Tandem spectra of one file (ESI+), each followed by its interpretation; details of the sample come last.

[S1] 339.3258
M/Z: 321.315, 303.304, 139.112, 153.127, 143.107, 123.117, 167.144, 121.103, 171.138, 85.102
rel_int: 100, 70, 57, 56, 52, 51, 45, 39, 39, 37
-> The ion is C22H43O2+. Likely class: Fatty Acyls. Confidence 1.00. Retention time: 472 s.
Annotated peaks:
- m/z 85.102 C6H13+
- m/z 123.117 C9H15+
- m/z 139.112 C9H15O+
- m/z 143.107 C8H15O2+
- m/z 153.127 C10H17O+
- m/z 167.144 C11H19O+
- m/z 171.138 C10H19O2+
- m/z 303.304 C22H39+ (loss of 2 H2O)
- m/z 321.315 C22H41O+ (loss of H2O)

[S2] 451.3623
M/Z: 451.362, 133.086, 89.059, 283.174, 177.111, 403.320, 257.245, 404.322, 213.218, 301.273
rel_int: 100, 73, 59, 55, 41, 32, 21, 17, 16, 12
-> Ion C24H51O7+, likely [M+H]+ of C24H50O7; structure open. Likely class: Organooxygen compounds. Confidence 0.93. Retention time: 413 s.
Annotated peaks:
- m/z 283.174 C12H27O7+
- m/z 301.273 C18H37O3+
- m/z 451.362 precursor
Possible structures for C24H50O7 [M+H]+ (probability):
- Hexaethylene glycol monododecyl ether, CCCCCCCCCCCCOCCOCCOCCOCCOCCOCCO (0.46)
- none of these (0.54)

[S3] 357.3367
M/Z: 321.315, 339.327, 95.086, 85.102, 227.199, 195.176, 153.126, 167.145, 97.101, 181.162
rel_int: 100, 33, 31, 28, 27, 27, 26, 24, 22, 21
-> Ion C22H45O3+, likely [M+H]+ of C22H44O3; structure open. Likely class: Fatty Acyls. Confidence 0.97. Retention time: 475 s.
Annotated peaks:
- m/z 85.102 C6H13+
- m/z 95.086 C7H11+
- m/z 97.101 C7H13+
- m/z 153.126 C10H17O+
- m/z 227.199 C14H27O2+
- m/z 321.315 C22H41O+ (loss of 2 H2O)
- m/z 339.327 C22H43O2+ (loss of H2O)

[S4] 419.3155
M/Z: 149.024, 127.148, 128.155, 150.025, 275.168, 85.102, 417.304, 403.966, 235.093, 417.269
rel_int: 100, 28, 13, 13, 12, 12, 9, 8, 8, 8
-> The ion is C26H43O4+. Likely class: Benzene and substituted derivatives. Confidence 0.99. Retention time: 551 s.
Annotated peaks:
- m/z 85.102 C6H13+
- m/z 127.148 C9H19+
- m/z 149.024 C8H5O3+

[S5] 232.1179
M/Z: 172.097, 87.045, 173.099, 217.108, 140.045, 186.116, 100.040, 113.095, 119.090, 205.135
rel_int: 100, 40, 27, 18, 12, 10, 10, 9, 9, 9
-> The ion is C10H18NO5+. Confidence 0.90. Retention time: 167 s.
Annotated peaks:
- m/z 87.045 C4H7O2+
- m/z 100.040 C4H6NO2+
- m/z 172.097 C8H14NO3+ (loss of C2H4O2)
Possible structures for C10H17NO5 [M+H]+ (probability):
- 2-[acetyl(2-acetyloxyethyl)amino]ethyl acetate, CC(=O)OCCN(CCOC(C)=O)C(C)=O (0.19)
- CC(=O)OC1CCC[N+]2([O-])CC(O)C(O)C12 (in silico) (0.03)
- none of these (0.78)

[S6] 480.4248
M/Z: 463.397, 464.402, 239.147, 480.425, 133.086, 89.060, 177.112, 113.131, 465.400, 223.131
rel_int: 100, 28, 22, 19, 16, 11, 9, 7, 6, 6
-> Ion C26H58NO6+, likely [M+NH4]+ of C26H54O6; structure open. Likely class: Organooxygen compounds. Confidence 0.93. Retention time: 495 s.
Annotated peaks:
- m/z 463.397 C26H55O6+ (loss of NH3)
- m/z 480.425 precursor
Possible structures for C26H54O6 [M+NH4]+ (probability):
- 2-[2-[2-[2-(2-hexadecoxyethoxy)ethoxy]ethoxy]ethoxy]ethanol, CCCCCCCCCCCCCCCCOCCOCCOCCOCCOCCO (0.46)
- none of these (0.54)

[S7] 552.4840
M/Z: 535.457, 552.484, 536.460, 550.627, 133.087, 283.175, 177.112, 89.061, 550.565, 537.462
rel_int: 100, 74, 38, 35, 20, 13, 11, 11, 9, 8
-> Ion C30H66NO7+, likely [M+NH4]+ of C30H62O7; structure open. Likely class: Organooxygen compounds. Confidence 0.94. Retention time: 530 s.
Annotated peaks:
- m/z 283.175 C12H27O7+
- m/z 535.457 C30H63O7+ (loss of NH3)
- m/z 552.484 precursor
Possible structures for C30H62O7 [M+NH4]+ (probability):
- CCCCCCCCCCCCCCCCCCOCCOCCOCCOCCOCCOCCO (0.49)
- none of these (0.51)

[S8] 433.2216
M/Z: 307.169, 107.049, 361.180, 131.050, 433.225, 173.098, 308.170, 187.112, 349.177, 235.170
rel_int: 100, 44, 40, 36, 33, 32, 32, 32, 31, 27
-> Ion C24H33O7+, likely [M+H]+ of C24H32O7; structure open. Confidence 0.93. Retention time: 223 s.
Annotated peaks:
- m/z 107.049 C7H7O+
- m/z 131.050 C9H7O+
- m/z 187.112 C13H15O+
- m/z 235.170 C15H23O2+
- m/z 307.169 C21H23O2+
- m/z 361.180 C24H25O3+ (loss of H8O4)
- m/z 433.225 precursor

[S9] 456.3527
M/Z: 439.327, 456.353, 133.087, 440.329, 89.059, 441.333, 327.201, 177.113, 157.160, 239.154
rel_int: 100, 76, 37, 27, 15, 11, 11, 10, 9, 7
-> Ion C22H50NO8+, likely [M+NH4]+ of C22H46O8; structure open. Likely class: Organooxygen compounds. Confidence 0.95. Retention time: 326 s.
Annotated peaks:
- m/z 89.059 C4H9O2+
- m/z 133.087 C6H13O3+
- m/z 177.113 C8H17O4+
- m/z 327.201 C14H31O8+
- m/z 439.327 C22H47O8+ (loss of NH3)
- m/z 456.353 precursor
Possible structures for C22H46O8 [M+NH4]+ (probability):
- CCCCCCCCOCCOCCOCCOCCOCCOCCOCCO (0.27)
- CCCCC(CC)COCCOCCOCCOCCOCCOCCOCCO (0.03)
- none of these (0.70)

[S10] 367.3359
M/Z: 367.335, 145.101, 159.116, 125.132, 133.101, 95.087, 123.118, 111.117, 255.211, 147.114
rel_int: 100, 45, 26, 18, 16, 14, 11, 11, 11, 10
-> The ion is C27H43+. Confidence 0.96. Retention time: 494 s.
Annotated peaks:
- m/z 111.117 C8H15+
- m/z 123.118 C9H15+
- m/z 125.132 C9H17+
- m/z 133.101 C10H13+
- m/z 145.101 C11H13+
- m/z 159.116 C12H15+
- m/z 255.211 C19H27+
- m/z 367.335 precursor

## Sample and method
Source: Homo sapiens
MS platform: maXis
Study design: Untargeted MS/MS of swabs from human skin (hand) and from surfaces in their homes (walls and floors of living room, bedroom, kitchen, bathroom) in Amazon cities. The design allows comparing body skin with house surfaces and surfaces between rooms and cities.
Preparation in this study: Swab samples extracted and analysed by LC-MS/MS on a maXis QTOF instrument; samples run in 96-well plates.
Material: skin of right hand
Data set: Amazon skin and environmental samples
